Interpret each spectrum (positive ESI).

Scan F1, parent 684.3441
684.3420/1.00 "C30H54NO16+ (precursor)" | 649.3068/0.57 "C30H49O15+ (loss of H2O + NH3)" | 433.2068/0.45 "C20H33O10+" | 667.3115/0.22 | 217.1072/0.15 "C10H17O5+"
605.2784/0.11 "C28H45O14+ (loss of C2H9NO2)" | 389.1797/0.11 "C18H29O9+" | 155.0700/0.08 "C8H11O3+" | 561.2536/0.08 | 173.0806/0.07 "C8H13O4+"
261.1324/0.05 "C12H21O6+" | 477.2340/0.04 "C22H37O11+" | 323.1712/0.04 "C14H27O8+" | 539.2723/0.03 "C24H43O13+ (loss of C6H11NO3)" | 451.2175/0.03 "C20H35O11+"
345.1551/0.02
ID: Likely formula C30H50O16 ([M+NH4]+, ion C30H54NO16+). Estimated probability 0.96. Eluted at 0.4 min.
Ranked candidates for C30H50O16 [M+NH4]+: O=C(O)CCCCC(=O)OCCOCCOC(=O)CCCCC(=O)OCCOCCOC(=O)CCCCC(=O)OCCOCCO (in silico): 20% | not listed: 80%

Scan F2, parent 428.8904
428.8900/1.00 "C9H16Cl6O4P+ (precursor)" | 318.9226/0.52 | 208.9532/0.43 "C3H8Cl2O4P+" | 98.9855/0.31 | 119.0864/0.02
75.0022/0.02 | 133.1017/0.02
ID: The ion is C9H16Cl6O4P+. Estimated probability 1.00. Eluted at 0.9 min.

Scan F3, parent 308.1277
308.1282/1.00 "C19H18NO3+ (precursor)" | 276.1023/0.62 "C18H14NO2+ (loss of CH4O)" | 103.0552/0.18 "C8H7+" | 234.0914/0.18 "C16H12NO+ (loss of C3H6O2)" | 206.0968/0.10 "C15H12N+ (loss of C4H6O3)"
117.0708/0.02
ID: Ion formula probably C19H18NO3+. Estimated probability 0.79. Eluted at 0.8 min.

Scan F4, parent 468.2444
433.2062/1.00 "C20H33O10+ (loss of H2O + NH3)" | 217.1068/0.69 "C10H17O5+" | 451.2174/0.52 "C20H35O11+ (loss of NH3)" | 468.2428/0.44 "C20H38NO11+ (precursor)" | 173.0806/0.38 "C8H13O4+"
155.0702/0.29 "C8H11O3+" | 389.1809/0.20 "C18H29O9+ (loss of C2H9NO2)" | 323.1701/0.14 "C14H27O8+ (loss of C6H11NO3)" | 261.1336/0.13 "C12H21O6+" | 345.1549/0.09
235.1179/0.09 "C10H19O6+" | 386.0167/0.06 | 111.0446/0.06 "C6H7O2+" | 199.0956/0.04
ID: Likely formula C20H34O11 ([M+NH4]+, ion C20H38NO11+). Estimated probability 0.92. Eluted at 0.4 min.
Ranked candidates for C20H34O11 [M+NH4]+: O=C(O)CCCCC(=O)OCCOCCOC(=O)CCCCC(=O)OCCOCCO (in silico): 11% | not listed: 89%

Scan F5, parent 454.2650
454.2662/1.00 "C20H40NO10+ (precursor)" | 437.2395/0.31 "C20H37O10+ (loss of NH3)" | 261.1331/0.14 "C12H21O6+ (loss of C8H19NO4)" | 155.0703/0.13 "C8H11O3+" | 173.0815/0.11 "C8H13O4+"
217.1067/0.08 "C10H17O5+" | 305.1603/0.07 "C14H25O7+ (loss of C6H15NO3)" | 349.1856/0.05 "C16H29O8+ (loss of C4H11NO2)" | 393.2155/0.04 | 410.0197/0.02
111.0442/0.01 "C6H7O2+" | 372.0234/0.01 | 199.0984/0.01 | 133.0869/0.01
ID: Likely formula C20H36O10 ([M+NH4]+, ion C20H40NO10+). Likely class: Carboxylic acids and derivatives. Estimated probability 0.95. Eluted at 0.4 min.
Ranked candidates for C20H36O10 [M+NH4]+: O=C1CCCCC(=O)OCCOCCOCCOCCOCCOCCOCCO1 (in silico): 15% | not listed: 85%

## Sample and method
Species: Homo sapiens
Method: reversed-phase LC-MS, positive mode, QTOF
Material: plasma
Treatment: peak exercise
Clinical group: scleroderma with PAH
Data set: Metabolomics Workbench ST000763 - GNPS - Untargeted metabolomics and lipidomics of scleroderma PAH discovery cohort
